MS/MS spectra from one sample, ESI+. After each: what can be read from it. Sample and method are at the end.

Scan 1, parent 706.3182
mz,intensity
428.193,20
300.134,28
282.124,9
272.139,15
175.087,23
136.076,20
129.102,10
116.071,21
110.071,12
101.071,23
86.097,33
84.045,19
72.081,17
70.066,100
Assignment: C35H44N7O9+; most likely C35H43N7O9 as [M+H]+. No structure assigned. Class: Polypeptides. Estimated probability 0.90. RT = 144 s.
Fragment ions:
70.066 C4H8N+
72.081 C4H10N+
84.045 C4H6NO+
86.097 C5H12N+
101.071 C4H9N2O+
110.071 C5H8N3+
116.071 C5H10NO2+
136.076 C8H10NO+
175.087 C10H11N2O+
272.139 C15H18N3O2+
282.124 C16H16N3O2+
300.134 C16H18N3O3+
Candidates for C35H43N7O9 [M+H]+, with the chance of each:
NC(=O)CCC(NC(=O)C(Cc1c[nH]c2ccc(O)cc12)NC(=O)C1CCCN1)C(=O)NC(Cc1ccc(O)cc1)C(=O)N1CCCC1C(=O)O (in silico) (0.23)
not listed (0.77)

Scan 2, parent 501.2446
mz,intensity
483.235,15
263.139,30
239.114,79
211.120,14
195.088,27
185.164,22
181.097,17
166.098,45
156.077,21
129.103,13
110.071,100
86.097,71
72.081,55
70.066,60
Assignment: C24H33N6O6+; most likely C24H32N6O6 as [M+H]+. No structure assigned. Class: Polypeptides. Estimated probability 0.97. RT = 87 s.
Fragment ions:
70.066 C4H8N+
72.081 C4H10N+
86.097 C5H12N+
110.071 C5H8N3+
156.077 C6H10N3O2+
166.098 C8H12N3O+
181.097 C9H13N2O2+
185.164 C10H21N2O+
195.088 C8H11N4O2+
211.120 C9H15N4O2+
239.114 C10H15N4O3+
263.139 C14H19N2O3+
483.235 C24H31N6O5+ (H2O lost)
Candidates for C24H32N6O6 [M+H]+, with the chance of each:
CC(O)C(NC(=O)C(N)Cc1cnc[nH]1)C(=O)N1CCCC1C(=O)NC(Cc1ccccc1)C(=O)O (in silico) (0.21)
not listed (0.79)

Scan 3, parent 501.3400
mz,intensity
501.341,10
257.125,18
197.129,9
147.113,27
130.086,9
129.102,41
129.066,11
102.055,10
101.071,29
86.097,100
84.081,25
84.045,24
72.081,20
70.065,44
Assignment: C23H45N6O6+; most likely C23H44N6O6 as [M+H]+. No structure assigned. Class: Polypeptides. Estimated probability 0.95. RT = 57 s.
Fragment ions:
70.065 C4H8N+
72.081 C4H10N+
84.045 C4H6NO+
84.081 C5H10N+
86.097 C5H12N+
101.071 C4H9N2O+
102.055 C4H8NO2+
129.066 C5H9N2O2+
130.086 C6H12NO2+
147.113 C6H15N2O2+
197.129 C10H17N2O2+
257.125 C10H17N4O4+
501.341 C23H45N6O6+ (precursor)
Candidates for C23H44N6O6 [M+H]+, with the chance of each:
CCC(C)C(NC(=O)C(N)CCC(N)=O)C(=O)NC(CC(C)C)C(=O)NC(CCCCN)C(=O)O (in silico) (0.04)
CC(C)CC(NC(=O)C(N)CCC(N)=O)C(=O)NC(CC(C)C)C(=O)NC(CCCCN)C(=O)O (in silico) (0.04)
CCC(C)C(NC(=O)C(N)CCC(N)=O)C(=O)NC(C(=O)NC(CCCCN)C(=O)O)C(C)CC (in silico) (0.03)
not listed (0.89)

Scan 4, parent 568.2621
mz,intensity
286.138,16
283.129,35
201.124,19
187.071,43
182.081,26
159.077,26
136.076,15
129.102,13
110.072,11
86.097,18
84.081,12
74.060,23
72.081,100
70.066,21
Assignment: C25H38N5O10+; most likely C25H37N5O10 as [M+H]+. No structure assigned. Class: Carboxylic acids and derivatives. Estimated probability 0.99. RT = 114 s.
Fragment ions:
70.066 C4H8N+
72.081 C4H10N+
74.060 C3H8NO+
84.081 C5H10N+
86.097 C5H12N+
110.072 C5H8N3+
136.076 C8H10NO+
159.077 C6H11N2O3+
182.081 C9H12NO3+
187.071 C7H11N2O4+
201.124 C9H17N2O3+
283.129 C13H19N2O5+
Candidates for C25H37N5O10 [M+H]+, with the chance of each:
CC(C)C(NC(=O)C(CCC(=O)O)NC(=O)CN)C(=O)NC(C(=O)NC(Cc1ccc(O)cc1)C(=O)O)C(C)O (in silico) (0.11)
not listed (0.89)

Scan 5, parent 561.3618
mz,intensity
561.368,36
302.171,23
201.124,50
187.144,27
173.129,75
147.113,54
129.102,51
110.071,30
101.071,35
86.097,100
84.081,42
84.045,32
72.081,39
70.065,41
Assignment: C25H49N6O8+; most likely C25H48N6O8 as [M+H]+. No structure assigned. Estimated probability 0.97. RT = 38 s.
Fragment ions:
70.065 C4H8N+
72.081 C4H10N+
84.045 C4H6NO+
84.081 C5H10N+
86.097 C5H12N+
101.071 C4H9N2O+
110.071 C5H8N3+
147.113 C6H15N2O2+
173.129 C8H17N2O2+
187.144 C9H19N2O2+
201.124 C9H17N2O3+
302.171 C13H24N3O5+
561.368 C25H49N6O8+ (precursor)

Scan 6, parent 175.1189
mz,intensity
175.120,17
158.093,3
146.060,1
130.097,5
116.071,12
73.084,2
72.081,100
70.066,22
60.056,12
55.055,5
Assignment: The ion is C6H15N4O2+. Class: Carboxylic acids and derivatives. Estimated probability 1.00. RT = 68 s.
Fragment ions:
55.055 C4H7+ (C2H8N4O2 lost)
70.066 C4H8N+ (C2H7N3O2 lost)
72.081 C4H10N+ (C2H5N3O2 lost)
116.071 C5H10NO2+ (CH5N3 lost)
130.097 C5H12N3O+ (CH3NO lost)
175.120 C6H15N4O2+ (precursor)

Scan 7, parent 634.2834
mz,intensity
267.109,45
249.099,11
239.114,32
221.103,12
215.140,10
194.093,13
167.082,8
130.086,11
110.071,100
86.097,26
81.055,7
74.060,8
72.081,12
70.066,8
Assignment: The ion is C28H40N7O10+. Class: Polypeptides. Estimated probability 0.93. RT = 54 s.
Fragment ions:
70.066 C4H8N+
72.081 C4H10N+
74.060 C3H8NO+
86.097 C5H12N+
110.071 C5H8N3+
130.086 C6H12NO2+
167.082 C8H11N2O2+
194.093 C9H12N3O2+
215.140 C10H19N2O3+
239.114 C10H15N4O3+
249.099 C11H13N4O3+

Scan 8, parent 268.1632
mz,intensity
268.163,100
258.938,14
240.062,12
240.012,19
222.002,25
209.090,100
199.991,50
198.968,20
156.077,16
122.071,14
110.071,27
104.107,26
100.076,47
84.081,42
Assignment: The ion is C11H23N3NaO3+. Class: Carboxylic acids and derivatives. Another ion of the same compound would help confirm this. Estimated probability 0.97. RT = 13 s.
Fragment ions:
84.081 C5H10N+ (C6H13N2NaO3 lost)
100.076 C5H10NO+ (C6H13N2NaO2 lost)
104.107 C5H14NO+ (C6H9N2NaO2 lost)
110.071 C5H8N3+ (C6H15NaO3 lost)
122.071 C6H8N3+ (C5H15NaO3 lost)
156.077 C6H10N3O2+ (C5H13NaO lost)
209.090 C8H14N2NaO3+ (C3H9N lost)
268.163 C11H23N3NaO3+ (precursor)

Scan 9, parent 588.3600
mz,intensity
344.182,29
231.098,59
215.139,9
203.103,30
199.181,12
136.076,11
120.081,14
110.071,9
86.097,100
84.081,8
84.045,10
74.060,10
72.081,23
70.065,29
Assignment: C27H50N5O9+; most likely C27H49N5O9 as [M+H]+. No structure assigned. Class: Carboxylic acids and derivatives. Estimated probability 0.95. RT = 201 s.
Fragment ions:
70.065 C4H8N+
72.081 C4H10N+
74.060 C3H8NO+
84.045 C4H6NO+
84.081 C5H10N+
86.097 C5H12N+
110.071 C5H8N3+
120.081 C8H10N+
136.076 C8H10NO+
199.181 C11H23N2O+
203.103 C8H15N2O4+
215.139 C10H19N2O3+
231.098 C9H15N2O5+
344.182 C15H26N3O6+

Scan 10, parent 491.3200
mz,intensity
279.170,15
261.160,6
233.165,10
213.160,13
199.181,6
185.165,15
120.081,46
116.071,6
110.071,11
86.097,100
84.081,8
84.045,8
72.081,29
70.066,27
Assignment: C26H43N4O5+; most likely C26H42N4O5 as [M+H]+. No structure assigned. Class: Polypeptides. Estimated probability 0.97. RT = 214 s.
Fragment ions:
70.066 C4H8N+
72.081 C4H10N+
84.045 C4H6NO+
84.081 C5H10N+
86.097 C5H12N+
110.071 C5H8N3+
116.071 C5H10NO2+
120.081 C8H10N+
185.165 C10H21N2O+
199.181 C11H23N2O+
213.160 C11H21N2O2+
233.165 C14H21N2O+
261.160 C15H21N2O2+
279.170 C15H23N2O3+

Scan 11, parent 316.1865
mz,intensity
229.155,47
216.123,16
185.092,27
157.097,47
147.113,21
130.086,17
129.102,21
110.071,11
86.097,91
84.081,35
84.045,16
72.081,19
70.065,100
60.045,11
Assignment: C14H26N3O5+; most likely C14H25N3O5 as [M+H]+. No structure assigned. Estimated probability 0.95. RT = 61 s.
Fragment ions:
60.045 C2H6NO+
70.065 C4H8N+
72.081 C4H10N+
84.045 C4H6NO+
84.081 C5H10N+
86.097 C5H12N+
110.071 C5H8N3+
130.086 C6H12NO2+ (C8H14N2O3 lost)
147.113 C6H15N2O2+ (C8H11NO3 lost)
157.097 C7H13N2O2+ (C7H13NO3 lost)
185.092 C8H13N2O3+ (C6H13NO2 lost)
216.123 C10H18NO4+ (C4H8N2O lost)
229.155 C11H21N2O3+ (C3H5NO2 lost)
Candidates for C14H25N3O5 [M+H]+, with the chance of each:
Ser-Pro-Leu, CC(C)CC(NC(=O)C1CCCN1C(=O)C(N)CO)C(=O)O (0.12)
Ser-Pro-Ile, CCC(C)C(NC(=O)C1CCCN1C(=O)C(N)CO)C(=O)O (0.06)
not listed (0.82)

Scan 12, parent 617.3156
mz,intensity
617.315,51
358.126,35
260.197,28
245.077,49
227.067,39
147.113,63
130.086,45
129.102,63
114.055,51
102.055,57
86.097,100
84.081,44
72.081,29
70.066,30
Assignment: C26H45N6O11+; most likely C26H44N6O11 as [M+H]+. No structure assigned. Estimated probability 0.90. RT = 81 s.
Fragment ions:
70.066 C4H8N+
72.081 C4H10N+
84.081 C5H10N+
86.097 C5H12N+
102.055 C4H8NO2+
114.055 C5H8NO2+
130.086 C6H12NO2+
147.113 C6H15N2O2+
245.077 C9H13N2O6+
260.197 C12H26N3O3+
358.126 C16H22O9+•
617.315 C26H45N6O11+ (precursor)
Candidates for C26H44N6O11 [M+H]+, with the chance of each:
CCC(C)C(NC(=O)C(CC(=O)O)NC(=O)C(CCC(=O)O)NC(=O)C(C)NC(C)=O)C(=O)NC(CCCCN)C(=O)O (in silico) (0.17)
not listed (0.83)

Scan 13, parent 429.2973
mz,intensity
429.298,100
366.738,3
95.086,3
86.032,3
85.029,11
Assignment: The ion is C25H42NaO4+. Class: Fatty Acyls. Another ion of the same compound would help confirm this. Estimated probability 0.94. RT = 397 s.
Fragment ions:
85.029 C4H5O2+
95.086 C7H11+
429.298 C25H42NaO4+ (precursor)

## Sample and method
Species: Mus musculus
MS platform: Q Exactive
Study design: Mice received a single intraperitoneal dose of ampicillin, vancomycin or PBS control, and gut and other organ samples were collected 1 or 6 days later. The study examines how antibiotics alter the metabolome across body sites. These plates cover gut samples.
Extract: methanol-water (1:1)
Material: caecum
Method: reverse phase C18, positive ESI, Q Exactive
Title: ABX 3D Mouse Plates 1-16
